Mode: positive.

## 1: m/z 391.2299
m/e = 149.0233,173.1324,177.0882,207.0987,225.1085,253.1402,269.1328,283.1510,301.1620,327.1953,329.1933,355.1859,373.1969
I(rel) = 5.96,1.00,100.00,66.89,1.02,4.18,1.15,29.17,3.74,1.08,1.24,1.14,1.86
annotation = -,-,C7H9N6+,C8H11N6O+,-,C9H21N2O6+,-,-,C11H21N6O4+ (C4H10O2 lost),-,C13H25N6O4+ (C2H6O2 lost),-,-
-> Neutral formula C15H30N6O6 ([M+H]+); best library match Hexa(methoxymethyl)melamine, SMILES c1(N(COC)COC)nc(N(COC)COC)nc(N(COC)COC)n1. Eluted at 7.0 min.

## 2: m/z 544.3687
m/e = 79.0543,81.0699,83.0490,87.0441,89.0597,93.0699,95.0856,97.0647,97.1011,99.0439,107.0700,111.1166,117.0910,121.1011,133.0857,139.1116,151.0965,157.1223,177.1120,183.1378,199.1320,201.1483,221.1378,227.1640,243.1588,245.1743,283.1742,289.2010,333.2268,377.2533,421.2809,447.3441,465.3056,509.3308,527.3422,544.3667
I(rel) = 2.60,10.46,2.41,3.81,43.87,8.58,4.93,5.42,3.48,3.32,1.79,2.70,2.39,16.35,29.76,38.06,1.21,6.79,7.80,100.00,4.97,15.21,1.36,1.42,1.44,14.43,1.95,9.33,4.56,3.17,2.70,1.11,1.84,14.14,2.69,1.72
annotation = -,C6H9+,-,-,C4H9O2+,C7H9+,C7H11+,C6H9O+,-,-,-,-,-,C9H13+,C6H13O3+,C9H15O+,-,C9H17O2+,C8H17O4+,C11H19O2+,C11H19O3+,C11H21O3+,-,-,-,C13H25O4+,-,C15H29O5+,-,-,-,-,-,C25H49O10+ (H2O + NH3 lost),-,precursor
-> Ion C25H54NO11+, likely [M+NH4]+ of C25H50O11; structure open. Eluted at 7.0 min.

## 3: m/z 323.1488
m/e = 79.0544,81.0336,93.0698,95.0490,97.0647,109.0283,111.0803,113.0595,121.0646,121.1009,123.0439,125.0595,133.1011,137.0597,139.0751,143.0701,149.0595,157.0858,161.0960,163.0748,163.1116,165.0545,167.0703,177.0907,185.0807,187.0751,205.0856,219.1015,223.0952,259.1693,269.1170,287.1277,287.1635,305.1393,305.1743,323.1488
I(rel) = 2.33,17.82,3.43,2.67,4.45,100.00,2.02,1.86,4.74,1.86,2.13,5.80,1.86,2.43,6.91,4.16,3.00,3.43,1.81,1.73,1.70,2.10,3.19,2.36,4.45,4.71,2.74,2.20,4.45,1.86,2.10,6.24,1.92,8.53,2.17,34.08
annotation = -,C5H5O+,-,-,C6H9O+,C6H5O2+,-,-,C8H9O+,-,-,C7H9O2+,-,-,C8H11O2+,C7H11O3+,-,-,-,-,-,-,-,-,C9H13O4+,C12H11O2+,-,-,-,-,-,C17H19O4+ (2 H2O lost),-,-,-,precursor
-> Ion formula C17H23O6+; adduct and structure open. Eluted at 7.0 min.

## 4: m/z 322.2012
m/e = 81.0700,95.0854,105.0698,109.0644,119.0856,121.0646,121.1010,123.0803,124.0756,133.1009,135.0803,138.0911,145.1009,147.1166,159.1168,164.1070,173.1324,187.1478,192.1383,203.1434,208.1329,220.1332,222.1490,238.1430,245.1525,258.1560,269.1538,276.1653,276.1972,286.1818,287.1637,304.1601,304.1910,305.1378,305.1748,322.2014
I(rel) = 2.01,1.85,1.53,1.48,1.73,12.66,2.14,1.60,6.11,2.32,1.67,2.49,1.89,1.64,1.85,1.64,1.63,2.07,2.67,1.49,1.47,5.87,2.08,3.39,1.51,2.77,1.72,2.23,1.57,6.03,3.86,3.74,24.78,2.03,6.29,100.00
annotation = C6H9+,C7H11+,C8H9+,C7H9O+,C9H11+,C8H9O+,C9H13+,C8H11O+,C7H10NO+,C10H13+,C9H11O+,C8H12NO+,C11H13+,C11H15+,C12H15+,C10H14NO+,C13H17+,C14H19+,C12H18NO+,C14H19O+,C12H18NO2+,C13H18NO2+,C13H20NO2+,C13H20NO3+ (C5H8O lost),C16H21O2+ (C2H7NO2 lost),-,C18H21O2+ (2 H2O + NH3 lost),-,-,-,C18H23O3+ (H2O + NH3 lost),-,C18H26NO3+ (H2O lost),-,C18H25O4+ (NH3 lost),precursor
-> Ion formula C18H28NO4+; adduct and structure open. Eluted at 7.0 min.

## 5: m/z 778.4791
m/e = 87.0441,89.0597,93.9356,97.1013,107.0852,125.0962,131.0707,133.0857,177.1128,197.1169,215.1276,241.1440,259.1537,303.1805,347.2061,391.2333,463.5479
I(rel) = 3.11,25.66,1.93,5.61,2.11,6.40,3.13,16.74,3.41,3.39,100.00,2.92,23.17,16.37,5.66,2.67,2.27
annotation = -,C4H9O2+,-,C7H13+,-,C8H13O+,-,C6H13O3+,-,-,C11H19O4+,-,C13H23O5+,C15H27O6+,C17H31O7+,-,-
-> Ion C35H72NO17+, likely [M+NH4]+ of C35H68O17; structure open. Eluted at 7.0 min.
Structure candidates for C35H68O17 [M+NH4]+, most likely first: O=C(O)CCCCCCCC(=O)OCCOCCOCCOCCOCCOCCOCCOCCOCCOCCOCCOCCOCCO (in silico): 0.22 | none of these: 0.78

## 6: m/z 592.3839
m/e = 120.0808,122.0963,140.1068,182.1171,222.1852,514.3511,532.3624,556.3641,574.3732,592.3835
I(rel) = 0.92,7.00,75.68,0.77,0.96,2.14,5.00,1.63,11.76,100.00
annotation = -,C8H12N+,C8H14NO+,-,-,-,C31H50NO6+ (C2H4O2 lost),-,C33H52NO7+ (H2O lost),precursor
-> Ion formula C33H54NO8+; adduct and structure open. Eluted at 7.0 min.

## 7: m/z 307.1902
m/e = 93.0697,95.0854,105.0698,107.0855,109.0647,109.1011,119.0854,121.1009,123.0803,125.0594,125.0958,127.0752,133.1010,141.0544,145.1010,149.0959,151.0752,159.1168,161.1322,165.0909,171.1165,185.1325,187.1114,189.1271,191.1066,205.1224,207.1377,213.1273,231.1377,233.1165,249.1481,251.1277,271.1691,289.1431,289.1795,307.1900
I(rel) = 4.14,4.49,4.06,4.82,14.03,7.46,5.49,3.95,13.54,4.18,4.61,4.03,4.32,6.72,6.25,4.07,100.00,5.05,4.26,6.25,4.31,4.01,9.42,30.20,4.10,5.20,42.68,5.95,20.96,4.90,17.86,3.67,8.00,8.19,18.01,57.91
annotation = C7H9+,C7H11+,C8H9+,C8H11+,C7H9O+,C8H13+,C9H11+,-,C8H11O+,C7H9O2+,C8H13O+,C7H11O2+,C10H13+,C7H9O3+,C11H13+,C10H13O+,C9H11O2+,C12H15+,C12H17+,C10H13O2+,C13H15+,C14H17+,C13H15O+,C13H17O+,C12H15O2+,C13H17O2+,C13H19O2+,C15H17O+ (C3H10O3 lost),C15H19O2+ (C3H8O2 lost),C14H17O3+ (C4H10O lost),C15H21O3+ (C3H6O lost),-,C18H23O2+ (2 H2O lost),-,C18H25O3+ (H2O lost),precursor
-> Ion formula C18H27O4+; adduct and structure open. Eluted at 7.1 min.

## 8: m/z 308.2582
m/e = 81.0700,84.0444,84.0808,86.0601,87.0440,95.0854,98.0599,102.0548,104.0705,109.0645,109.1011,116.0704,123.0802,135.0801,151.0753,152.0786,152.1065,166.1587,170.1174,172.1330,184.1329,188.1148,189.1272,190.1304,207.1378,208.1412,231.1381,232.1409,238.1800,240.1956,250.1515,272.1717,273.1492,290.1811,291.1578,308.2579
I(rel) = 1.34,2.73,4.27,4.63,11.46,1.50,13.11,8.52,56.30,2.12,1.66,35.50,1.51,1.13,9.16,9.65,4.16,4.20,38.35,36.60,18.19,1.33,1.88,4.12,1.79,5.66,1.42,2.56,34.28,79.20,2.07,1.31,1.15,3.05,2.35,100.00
annotation = -,-,C5H10N+,C4H8NO+,C4H7O2+,-,C5H8NO+,C4H8NO2+,C4H10NO2+,-,-,C5H10NO2+,-,-,C9H11O2+,-,C9H14NO+,C11H20N+,C9H16NO2+,C9H18NO2+,C10H18NO2+,-,-,-,-,-,-,-,C14H24NO2+ (C5H10 lost),C14H26NO2+ (C5H8 lost),-,-,-,-,-,precursor
-> Ion formula C19H34NO2+; adduct and structure open. Eluted at 7.1 min.

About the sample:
Source given for the study: environmental samples
Acquired on: Q Exactive
Study design: Ocean dissolved organic matter (DOM) from a coastal pier was extracted on PPL sorbent at different sample pH values to optimize extraction. Duplicate extractions at pH 3 to 6 are compared, with blanks included.
Preparation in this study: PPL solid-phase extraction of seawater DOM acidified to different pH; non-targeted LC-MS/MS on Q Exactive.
Sample: setting: coastal pier, seawater; material: seawater dissolved organic matter; extract: PPL solid-phase extraction at pH 4; treatment: sample pH 4 before extraction
Data set: Non-targted LC-MS/MS of SIO Pier DOM samples pH-opti
Accession: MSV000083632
